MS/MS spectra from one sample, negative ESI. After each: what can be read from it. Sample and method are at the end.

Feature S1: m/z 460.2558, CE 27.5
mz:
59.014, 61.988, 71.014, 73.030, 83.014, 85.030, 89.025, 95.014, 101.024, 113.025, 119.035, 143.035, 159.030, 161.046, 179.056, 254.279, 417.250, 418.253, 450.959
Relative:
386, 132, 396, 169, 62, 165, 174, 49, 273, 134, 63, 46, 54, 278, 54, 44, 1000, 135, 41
Composition C22H38NO9-; not identified further.
Peaks:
- 417.250 = C21H37O8- (loss of HNCO)
- 179.056 = C6H11O6-
- 161.046 = C6H9O5-
- 159.030 = C6H7O5-
- 143.035 = C6H7O4-
- 119.035 = C4H7O4-
- 113.025 = C5H5O3-
- 101.024 = C4H5O3-
- 95.014 = C5H3O2-
- 89.025 = C3H5O3-
- 85.030 = C4H5O2-
- 83.014 = C4H3O2-
- 73.030 = C3H5O2-
- 71.014 = C3H3O2-
- 59.014 = C2H3O2-

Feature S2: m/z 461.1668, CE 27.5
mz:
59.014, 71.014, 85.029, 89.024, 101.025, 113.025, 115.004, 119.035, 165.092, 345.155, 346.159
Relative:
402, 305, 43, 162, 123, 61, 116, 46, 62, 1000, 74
Likely formula C20H30O12 ([M-H]-, ion C20H29O12-).
Peaks:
- 345.155 = C16H25O8-
- 165.092 = C10H13O2-
- 119.035 = C4H7O4-
- 115.004 = C4H3O4-
- 113.025 = C5H5O3-
- 101.025 = C4H5O3-
- 89.024 = C3H5O3-
- 85.029 = C4H5O2-
- 71.014 = C3H3O2-
- 59.014 = C2H3O2-

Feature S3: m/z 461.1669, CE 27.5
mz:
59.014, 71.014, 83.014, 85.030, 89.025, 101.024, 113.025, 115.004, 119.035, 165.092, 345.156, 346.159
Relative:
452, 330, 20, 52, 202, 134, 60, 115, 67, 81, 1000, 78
Composition C20H29O12-; not identified further.
Peaks:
- 345.156 = C16H25O8-
- 165.092 = C10H13O2-
- 119.035 = C4H7O4-
- 115.004 = C4H3O4-
- 113.025 = C5H5O3-
- 101.024 = C4H5O3-
- 89.025 = C3H5O3-
- 85.030 = C4H5O2-
- 71.014 = C3H3O2-
- 59.014 = C2H3O2-

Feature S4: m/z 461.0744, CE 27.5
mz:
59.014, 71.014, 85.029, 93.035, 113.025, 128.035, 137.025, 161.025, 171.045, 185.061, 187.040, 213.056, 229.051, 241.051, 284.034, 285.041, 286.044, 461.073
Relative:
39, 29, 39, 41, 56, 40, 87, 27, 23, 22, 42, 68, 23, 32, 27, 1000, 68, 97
Formula C21H18O12, ion [M-H]-. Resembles Kaempferol 3-glucuronide (O=C(O)C1OC(Oc2c(-c3ccc(O)cc3)oc3cc(O)cc(O)c3c2=O)C(O)C(O)C1O) but not peak for peak; possibly an isomer. Alternative with the same formula: Scutellarein-7-glucuronide (O=C(O)C1OC(Oc2cc3oc(-c4ccc(O)cc4)cc(=O)c3c(O)c2O)C(O)C(O)C1O). (Flavonoids). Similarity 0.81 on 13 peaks.
Peaks:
- 461.073 = C21H17O12- (precursor)
- 285.041 = C15H9O6-
- 241.051 = C14H9O4-
- 229.051 = C13H9O4-
- 213.056 = C13H9O3-
- 113.025 = C5H5O3-
- 85.029 = C4H5O2-
- 71.014 = C3H3O2-
- 59.014 = C2H3O2-

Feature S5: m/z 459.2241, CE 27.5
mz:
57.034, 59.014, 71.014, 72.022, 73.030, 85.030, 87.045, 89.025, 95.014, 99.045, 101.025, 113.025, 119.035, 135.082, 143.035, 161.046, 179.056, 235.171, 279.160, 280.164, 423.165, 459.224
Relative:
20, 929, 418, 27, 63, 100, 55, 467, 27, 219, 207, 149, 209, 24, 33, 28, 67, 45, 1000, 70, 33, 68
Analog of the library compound (CC(CCC1C(C(=O)O)=CC(=O)CC1(C)C)OC1OC(CO)C(O)C(O)C1O); mass difference +58.0419, +C3H6O. Ion C22H35O10-, neutral C22H36O10. The link is tentative. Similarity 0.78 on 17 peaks.
Peaks:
- 459.224 = C22H35O10- (precursor)
- 279.160 = C16H23O4-
- 235.171 = C15H23O2-
- 119.035 = C4H7O4-
- 113.025 = C5H5O3-
- 101.025 = C4H5O3-
- 99.045 = C5H7O2-
- 95.014 = C5H3O2-
- 89.025 = C3H5O3-
- 85.030 = C4H5O2-
- 73.030 = C3H5O2-
- 71.014 = C3H3O2-
- 59.014 = C2H3O2-
- 57.034 = C3H5O-

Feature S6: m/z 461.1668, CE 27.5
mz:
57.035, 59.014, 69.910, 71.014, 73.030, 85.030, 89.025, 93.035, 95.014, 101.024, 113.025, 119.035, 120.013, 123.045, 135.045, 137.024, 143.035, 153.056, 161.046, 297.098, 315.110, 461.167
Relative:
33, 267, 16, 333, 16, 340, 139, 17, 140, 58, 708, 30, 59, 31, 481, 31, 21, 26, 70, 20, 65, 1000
Level 2: Verbasoside | C20H30O12 | [M-H]- | CC1OC(OC2C(O)C(CO)OC(OCCc3ccc(O)c(O)c3)C2O)C(O)C(O)C1O Regioisomers cannot be ruled out by MS2. Belongs to Organic oxygen compounds > Organooxygen compounds. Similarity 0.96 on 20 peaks.
Peaks:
- 461.167 = C20H29O12- (precursor)
- 315.110 = C14H19O8-
- 297.098 = C14H17O7-
- 161.046 = C6H9O5-
- 153.056 = C8H9O3-
- 143.035 = C6H7O4-
- 135.045 = C8H7O2-
- 123.045 = C7H7O2-
- 119.035 = C4H7O4-
- 113.025 = C5H5O3-
- 101.024 = C4H5O3-
- 95.014 = C5H3O2-
- 89.025 = C3H5O3-
- 85.030 = C4H5O2-
- 73.030 = C3H5O2-
- 71.014 = C3H3O2-
- 59.014 = C2H3O2-
- 57.035 = C3H5O-

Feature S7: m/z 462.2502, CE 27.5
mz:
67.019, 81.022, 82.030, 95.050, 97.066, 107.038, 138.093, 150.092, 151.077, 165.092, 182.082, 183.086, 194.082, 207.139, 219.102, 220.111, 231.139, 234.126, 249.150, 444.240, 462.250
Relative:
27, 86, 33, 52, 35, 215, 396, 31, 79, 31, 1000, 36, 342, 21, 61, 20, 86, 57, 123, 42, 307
Ion formula probably C25H36NO7-.
Peaks:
- 462.250 = C25H36NO7- (precursor)
- 444.240 = C25H34NO6- (loss of H2O)
- 249.150 = C15H21O3-
- 231.139 = C15H19O2-
- 219.102 = C13H15O3-
- 194.082 = C10H12NO3-
- 182.082 = C9H12NO3-
- 151.077 = C9H11O2-
- 138.093 = C8H12NO-
- 107.038 = C6H5NO-•
- 95.050 = C6H7O-

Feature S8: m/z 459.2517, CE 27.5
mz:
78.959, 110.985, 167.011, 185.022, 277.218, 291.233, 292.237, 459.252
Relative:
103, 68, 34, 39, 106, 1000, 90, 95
Unknown.

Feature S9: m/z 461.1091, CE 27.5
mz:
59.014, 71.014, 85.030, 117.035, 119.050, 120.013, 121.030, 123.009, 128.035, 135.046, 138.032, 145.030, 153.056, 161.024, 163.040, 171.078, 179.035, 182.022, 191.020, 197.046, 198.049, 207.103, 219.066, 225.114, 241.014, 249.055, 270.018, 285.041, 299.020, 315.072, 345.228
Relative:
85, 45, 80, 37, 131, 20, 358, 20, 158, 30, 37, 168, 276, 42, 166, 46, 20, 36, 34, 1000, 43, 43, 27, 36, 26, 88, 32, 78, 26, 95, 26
Likely formula C22H22O11 ([M-H]-, ion C22H21O11-).
Peaks:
- 315.072 = C13H15O9-
- 285.041 = C15H9O6-
- 249.055 = C16H9O3-
- 207.103 = C12H15O3-
- 197.046 = C9H9O5-
- 163.040 = C9H7O3-
- 161.024 = C9H5O3-
- 153.056 = C8H9O3-
- 145.030 = C9H5O2-
- 121.030 = C7H5O2-
- 119.050 = C8H7O-
- 85.030 = C4H5O2-
- 71.014 = C3H3O2-
- 59.014 = C2H3O2-

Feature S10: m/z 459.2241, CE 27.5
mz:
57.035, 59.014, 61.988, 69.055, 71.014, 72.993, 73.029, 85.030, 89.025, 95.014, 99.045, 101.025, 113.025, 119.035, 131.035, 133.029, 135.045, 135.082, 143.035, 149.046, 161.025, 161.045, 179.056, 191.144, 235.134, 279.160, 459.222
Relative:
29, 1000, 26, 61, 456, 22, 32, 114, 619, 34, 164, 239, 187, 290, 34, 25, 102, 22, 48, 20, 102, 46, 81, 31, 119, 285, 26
Level 3: related to the [M-H]- ion of a known compound, CC(C=CC1(O)C2(C)COC1(C)CC(OC1OC(CO)C(O)C(O)C1O)C2)=CC(=O)O, with +CH4 (+16.0313 Da). Formula C22H36O10, [M-H]-. The formula is firmer than the structure. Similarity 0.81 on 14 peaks.
Peaks:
- 459.222 = C22H35O10- (precursor)
- 279.160 = C16H23O4-
- 161.045 = C6H9O5-
- 135.082 = C9H11O-
- 119.035 = C4H7O4-
- 113.025 = C5H5O3-
- 101.025 = C4H5O3-
- 99.045 = C5H7O2-
- 95.014 = C5H3O2-
- 89.025 = C3H5O3-
- 85.030 = C4H5O2-
- 73.029 = C3H5O2-
- 71.014 = C3H3O2-
- 59.014 = C2H3O2-
- 57.035 = C3H5O-

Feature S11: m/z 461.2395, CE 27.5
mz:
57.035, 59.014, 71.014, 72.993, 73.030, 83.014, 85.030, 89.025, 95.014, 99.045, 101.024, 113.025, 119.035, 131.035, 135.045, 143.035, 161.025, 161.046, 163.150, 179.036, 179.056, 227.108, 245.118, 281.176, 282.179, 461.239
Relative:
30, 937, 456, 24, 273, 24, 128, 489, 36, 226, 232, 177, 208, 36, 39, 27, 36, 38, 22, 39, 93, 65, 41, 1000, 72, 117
Likely formula C22H38O10 ([M-H]-, ion C22H37O10-).
Peaks:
- 461.239 = C22H37O10- (precursor)
- 281.176 = C16H25O4-
- 245.118 = C15H17O3-
- 227.108 = C15H15O2-
- 179.056 = C6H11O6-
- 119.035 = C4H7O4-
- 113.025 = C5H5O3-
- 101.024 = C4H5O3-
- 99.045 = C5H7O2-
- 89.025 = C3H5O3-
- 85.030 = C4H5O2-
- 73.030 = C3H5O2-
- 71.014 = C3H3O2-
- 59.014 = C2H3O2-

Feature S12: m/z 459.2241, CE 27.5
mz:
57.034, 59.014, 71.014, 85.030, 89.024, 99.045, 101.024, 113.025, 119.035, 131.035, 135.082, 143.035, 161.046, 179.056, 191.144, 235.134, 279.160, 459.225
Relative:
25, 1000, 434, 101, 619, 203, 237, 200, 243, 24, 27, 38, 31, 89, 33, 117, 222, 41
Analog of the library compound (CC(=CCC(COC1OC(CO)C(O)C(O)C1O)C(C)C(=O)O)CC1CC(C)C(=O)O1); mass difference +14.0157, +CH2. So [M-H]- of C22H36O10. Likely change: one more CH2 (methylated form or homolog). The formula is firmer than the structure. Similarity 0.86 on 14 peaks.
Peaks:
- 459.225 = C22H35O10- (precursor)
- 143.035 = C6H7O4-
- 131.035 = C5H7O4-
- 119.035 = C4H7O4-
- 113.025 = C5H5O3-
- 101.024 = C4H5O3-
- 99.045 = C5H7O2-
- 89.024 = C3H5O3-
- 85.030 = C4H5O2-
- 71.014 = C3H3O2-
- 59.014 = C2H3O2-
- 57.034 = C3H5O-

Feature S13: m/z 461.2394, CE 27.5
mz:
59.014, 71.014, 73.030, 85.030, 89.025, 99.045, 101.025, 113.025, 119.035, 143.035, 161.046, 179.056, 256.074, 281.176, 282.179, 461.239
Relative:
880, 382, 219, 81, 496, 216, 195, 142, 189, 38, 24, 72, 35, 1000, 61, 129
Likely formula C22H38O10 ([M-H]-, ion C22H37O10-).
Peaks:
- 461.239 = C22H37O10- (precursor)
- 281.176 = C16H25O4-
- 179.056 = C6H11O6-
- 119.035 = C4H7O4-
- 113.025 = C5H5O3-
- 101.025 = C4H5O3-
- 99.045 = C5H7O2-
- 89.025 = C3H5O3-
- 85.030 = C4H5O2-
- 73.030 = C3H5O2-
- 71.014 = C3H3O2-
- 59.014 = C2H3O2-

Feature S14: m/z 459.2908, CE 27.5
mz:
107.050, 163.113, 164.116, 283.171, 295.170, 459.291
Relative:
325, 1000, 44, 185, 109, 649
Likely formula C31H40O3 ([M-H]-, ion C31H39O3-). Likely class: Benzene and substituted derivatives.
Possible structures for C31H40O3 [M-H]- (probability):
- Cc1cc(Cc2cc(C)cc(C(C)(C)C)c2O)c(O)c(Cc2cc(C)cc(C(C)(C)C)c2O)c1: 48%
- CCCCc1cc(C)cc(Cc2cc(C)cc(Cc3cc(C)cc(CCCC)c3O)c2O)c1O: 5%
- other: 47%
Peaks:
- 459.291 = C31H39O3- (precursor)
- 295.170 = C20H23O2-
- 283.171 = C19H23O2-
- 163.113 = C11H15O-
- 107.050 = C7H7O-

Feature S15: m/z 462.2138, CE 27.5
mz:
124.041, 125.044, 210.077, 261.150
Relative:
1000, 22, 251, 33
Ion formula probably C24H32NO8-.
Peaks:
- 210.077 = C10H12NO4-
- 124.041 = C6H6NO2-

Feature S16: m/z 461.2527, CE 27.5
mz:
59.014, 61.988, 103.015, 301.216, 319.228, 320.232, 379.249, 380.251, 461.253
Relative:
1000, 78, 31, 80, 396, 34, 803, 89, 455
No confident match or formula.

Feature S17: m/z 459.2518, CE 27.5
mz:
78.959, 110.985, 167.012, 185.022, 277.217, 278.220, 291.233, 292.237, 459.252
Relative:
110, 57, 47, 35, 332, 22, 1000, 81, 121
Not annotated.

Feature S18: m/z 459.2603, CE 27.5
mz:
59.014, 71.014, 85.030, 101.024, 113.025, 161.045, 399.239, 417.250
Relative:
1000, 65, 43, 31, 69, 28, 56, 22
Likely formula C23H40O9 ([M-H]-, ion C23H39O9-).
Peaks:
- 399.239 = C21H35O7- (loss of C2H4O2)
- 113.025 = C5H5O3-
- 85.030 = C4H5O2-
- 71.014 = C3H3O2-
- 59.014 = C2H3O2-

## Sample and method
Organism listed for the study: Leonurus japonicus
MS platform: Q Exactive
Data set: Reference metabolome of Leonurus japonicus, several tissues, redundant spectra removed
